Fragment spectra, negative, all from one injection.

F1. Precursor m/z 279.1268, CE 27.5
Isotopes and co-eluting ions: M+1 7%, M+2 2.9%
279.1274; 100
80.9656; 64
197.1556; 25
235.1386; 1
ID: Composition C12H23O5S-; not identified further. It comes off at 95 s.
Fragment ions: 279.1274 C12H23O5S- precursor | 197.1556 C12H21O2- | 80.9656 HO3S-

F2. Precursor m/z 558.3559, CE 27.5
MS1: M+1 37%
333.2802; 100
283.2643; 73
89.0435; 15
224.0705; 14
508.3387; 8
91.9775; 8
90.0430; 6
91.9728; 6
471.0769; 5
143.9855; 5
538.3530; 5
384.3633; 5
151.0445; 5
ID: Composition C29H53NO7P-; not identified further. Another ion of the same compound would help confirm this. It comes off at 232 s.
Fragment ions: 508.3387 C25H51NO7P- | 384.3633 C27H46N- | 333.2802 C22H37O2- | 283.2643 C18H35O2- | 224.0705 C7H15NO5P- | 143.9855 C4H3NO3P-

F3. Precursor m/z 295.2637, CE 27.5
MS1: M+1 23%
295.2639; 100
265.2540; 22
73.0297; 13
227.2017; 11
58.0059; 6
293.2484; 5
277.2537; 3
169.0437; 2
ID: Composition C19H35O2-; not identified further. It comes off at 232 s.
Fragment ions: 295.2639 C19H35O2- precursor | 277.2537 C19H33O- | 265.2540 C18H33O- | 227.2017 C14H27O2- | 73.0297 C3H5O2-

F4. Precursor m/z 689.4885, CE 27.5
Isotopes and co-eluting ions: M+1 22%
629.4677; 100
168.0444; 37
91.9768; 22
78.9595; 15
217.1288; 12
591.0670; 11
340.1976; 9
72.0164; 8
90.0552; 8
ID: SM 30:2;O2, C35H69N2O6P, [M+HCOO]-; sphingomyelin by its class-specific fragments. It comes off at 301 s.
Fragment ions: 629.4677 C34H66N2O6P- | 168.0444 C4H11NO4P- | 90.0552 C3H8NO2- | 78.9595 O3P-

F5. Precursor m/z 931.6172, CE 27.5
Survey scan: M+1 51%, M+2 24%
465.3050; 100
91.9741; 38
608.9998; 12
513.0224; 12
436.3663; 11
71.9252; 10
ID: Composition C54H91O8S2-; not identified further. Class: Steroids and steroid derivatives. Another ion of the same compound would help confirm this. It comes off at 308 s.

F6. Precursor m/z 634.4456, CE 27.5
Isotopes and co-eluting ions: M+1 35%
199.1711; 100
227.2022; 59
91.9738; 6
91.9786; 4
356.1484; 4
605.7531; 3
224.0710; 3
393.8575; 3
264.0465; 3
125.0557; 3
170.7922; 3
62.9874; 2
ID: Composition C33H65NO8P-; not identified further. Class: Glycerophospholipids. It comes off at 348 s.
Fragment ions: 227.2022 C14H27O2- | 199.1711 C12H23O2-

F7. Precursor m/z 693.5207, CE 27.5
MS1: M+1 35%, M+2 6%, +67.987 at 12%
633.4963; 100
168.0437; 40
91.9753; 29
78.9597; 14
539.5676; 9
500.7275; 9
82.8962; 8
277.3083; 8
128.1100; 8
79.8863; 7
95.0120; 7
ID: Level 3: SM 30:0;O2 | C35H73N2O6P | [M+HCOO]-. It comes off at 373 s.
Fragment ions: 633.4963 C34H70N2O6P- | 168.0437 C4H11NO4P- | 78.9597 O3P-

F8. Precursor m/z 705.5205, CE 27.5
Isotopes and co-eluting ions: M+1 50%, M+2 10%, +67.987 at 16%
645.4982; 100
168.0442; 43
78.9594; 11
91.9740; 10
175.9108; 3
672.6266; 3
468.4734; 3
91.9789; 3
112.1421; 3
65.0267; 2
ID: SM 31:1;O2, C36H73N2O6P, [M+HCOO]-; sphingomyelin by its class-specific fragments. It comes off at 379 s.
Fragment ions: 645.4982 C35H70N2O6P- | 168.0442 C4H11NO4P- | 78.9594 O3P-

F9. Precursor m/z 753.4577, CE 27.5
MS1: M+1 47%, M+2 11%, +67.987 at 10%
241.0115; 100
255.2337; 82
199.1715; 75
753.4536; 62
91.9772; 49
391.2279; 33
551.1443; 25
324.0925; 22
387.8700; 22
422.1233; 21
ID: PI 12:0_16:0, C37H71O13P, [M-H]-; phosphatidylinositol by its class-specific fragments. It comes off at 379 s.
Fragment ions: 753.4536 C37H70O13P- precursor | 255.2337 C16H31O2- | 241.0115 C6H10O8P- | 199.1715 C12H23O2-

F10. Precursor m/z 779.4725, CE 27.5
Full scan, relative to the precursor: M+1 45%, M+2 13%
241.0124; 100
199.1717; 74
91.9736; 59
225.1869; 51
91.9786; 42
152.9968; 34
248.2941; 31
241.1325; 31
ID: Ion C39H72O13P-, likely [M-H]- of C39H73O13P; structure open. Class: Glycerophospholipids. It comes off at 387 s.
Fragment ions: 241.0124 C6H10O8P- | 225.1869 C14H25O2- | 199.1717 C12H23O2- | 152.9968 C3H6O5P-

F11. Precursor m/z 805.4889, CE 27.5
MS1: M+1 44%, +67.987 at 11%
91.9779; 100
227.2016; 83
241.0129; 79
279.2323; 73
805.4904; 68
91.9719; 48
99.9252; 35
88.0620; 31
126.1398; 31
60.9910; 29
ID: Head-group and chain ions give phosphatidylinositol: PI 14:0_18:2, C41H75O13P, [M-H]-. It comes off at 403 s.
Fragment ions: 805.4904 C41H74O13P- precursor | 279.2323 C18H31O2- | 241.0129 C6H10O8P- | 227.2016 C14H27O2-

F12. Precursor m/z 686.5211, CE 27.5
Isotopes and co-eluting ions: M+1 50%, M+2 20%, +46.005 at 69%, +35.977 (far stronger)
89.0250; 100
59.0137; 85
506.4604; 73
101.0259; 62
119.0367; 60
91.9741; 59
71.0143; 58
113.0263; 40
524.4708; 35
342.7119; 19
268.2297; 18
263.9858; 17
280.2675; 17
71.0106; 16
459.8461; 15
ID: Lipid HexCer 32:1;O3 (C38H73NO9, [M-H]-); chains and positions are not fixed. It comes off at 421 s.
Fragment ions: 524.4708 C32H62NO4- | 506.4604 C32H60NO3- | 280.2675 C18H34NO- | 268.2297 C16H30NO2- | 119.0367 C4H7O4- | 101.0259 C4H5O3- | 89.0250 C3H5O3- | 71.0143 C3H3O2- | 59.0137 C2H3O2-

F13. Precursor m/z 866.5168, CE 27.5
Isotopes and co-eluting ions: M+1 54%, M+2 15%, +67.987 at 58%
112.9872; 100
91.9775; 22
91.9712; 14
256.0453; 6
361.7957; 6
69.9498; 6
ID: Composition C44H78NNaO12P-; not identified further. Another ion of the same compound would help confirm this. It comes off at 441 s.

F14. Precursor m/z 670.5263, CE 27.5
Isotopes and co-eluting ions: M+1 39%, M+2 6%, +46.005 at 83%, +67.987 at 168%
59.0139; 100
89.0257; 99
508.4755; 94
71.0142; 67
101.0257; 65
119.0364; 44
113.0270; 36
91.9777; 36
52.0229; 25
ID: Lipid HexCer 32:1;O2 (C38H73NO8, [M-H]-); chains and positions are not fixed. It comes off at 446 s.
Fragment ions: 508.4755 C32H62NO3- | 119.0364 C4H7O4- | 101.0257 C4H5O3- | 89.0257 C3H5O3- | 71.0142 C3H3O2- | 59.0139 C2H3O2-

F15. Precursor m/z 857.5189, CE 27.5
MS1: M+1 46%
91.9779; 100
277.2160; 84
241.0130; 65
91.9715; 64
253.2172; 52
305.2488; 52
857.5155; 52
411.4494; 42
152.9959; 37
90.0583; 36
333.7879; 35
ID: Head-group and chain ions give phosphatidylinositol: PI 16:1_20:3, C45H79O13P, [M-H]-. It comes off at 458 s.
Fragment ions: 857.5155 C45H78O13P- precursor | 305.2488 C20H33O2- | 253.2172 C16H29O2- | 241.0130 C6H10O8P- | 152.9959 C3H6O5P-

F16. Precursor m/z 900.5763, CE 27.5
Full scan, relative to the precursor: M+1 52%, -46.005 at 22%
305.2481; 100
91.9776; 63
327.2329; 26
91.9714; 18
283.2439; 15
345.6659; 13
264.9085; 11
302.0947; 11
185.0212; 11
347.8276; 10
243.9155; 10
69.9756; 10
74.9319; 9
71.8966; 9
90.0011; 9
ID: Composition C51H83NO10P-; not identified further. Class: Glycerophospholipids. It comes off at 467 s.
Fragment ions: 305.2481 C20H33O2- | 302.0947 C16H17NO3P- | 283.2439 C21H31- | 185.0212 C4H10O6P-

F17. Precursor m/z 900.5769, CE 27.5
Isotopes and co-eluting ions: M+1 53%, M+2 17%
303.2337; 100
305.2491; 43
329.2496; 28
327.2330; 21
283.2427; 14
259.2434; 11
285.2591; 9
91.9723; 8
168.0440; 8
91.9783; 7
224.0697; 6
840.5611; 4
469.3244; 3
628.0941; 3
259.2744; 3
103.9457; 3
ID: Fragments are those of a phosphatidylcholine. Mass fits PC 42:9, C50H82NO8P, as [M+HCOO]-. It comes off at 489 s.
Fragment ions: 329.2496 C22H33O2- | 305.2491 C20H33O2- | 303.2337 C20H31O2- | 285.2591 C21H33- | 283.2427 C21H31- | 259.2434 C19H31- | 224.0697 C7H15NO5P- | 168.0440 C4H11NO4P-

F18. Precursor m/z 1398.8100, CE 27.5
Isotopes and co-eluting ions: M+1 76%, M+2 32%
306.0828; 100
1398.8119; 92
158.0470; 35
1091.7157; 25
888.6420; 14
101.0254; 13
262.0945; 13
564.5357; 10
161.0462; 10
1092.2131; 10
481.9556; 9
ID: Ion C67H120N3O27-, likely [M-H]- of C67H121N3O27; structure open. Class: Sphingolipids. It comes off at 526 s.
Fragment ions: 1398.8119 C67H120N3O27- precursor | 306.0828 C11H16NO9- | 262.0945 C10H16NO7- | 161.0462 C6H9O5- | 158.0470 C6H8NO4- | 101.0254 C4H5O3-
Ranked candidates for C67H121N3O27 [M-H]-: CCCCCCCCCCCCCC=CC(O)C(COC1OC(CO)C(OC2OC(CO)C(OC3OC(CO)C(O)C(O)C3NC(C)=O)C(OC3(C(=O)O)CC(O)C(NC(=O)CO)C(C(O)C(O)CO)O3)C2O)C(O)C1O)NC(=O)CCCCCCCCCCCCCCCCC 0.50 | GM2 t18:0/18:1, CCCCCCCCC=CCCCCCCCC(=O)NC(COC1OC(CO)C(OC2OC(CO)C(OC3OC(CO)C(O)C(O)C3NC(C)=O)C(OC3(C(=O)O)CC(O)C(NC(C)=O)C(C(O)C(O)CO)O3)C2O)C(O)C1O)C(O)C(O)CCCCCCCCCCCCCC 0.04 | not listed 0.46

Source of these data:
Species: Mus musculus
Acquired on: Thermo Q Exactive Orbitrap
Medium: linoleic acid-enriched diet
Treatment: dimethyl fumarate
Material: blood plasma
Run details: chromatography: Reversed phase; Thermo Acclaim C30 (150 x 2.1mm,3um); sample source: Plasma; diet: LA
Dataset: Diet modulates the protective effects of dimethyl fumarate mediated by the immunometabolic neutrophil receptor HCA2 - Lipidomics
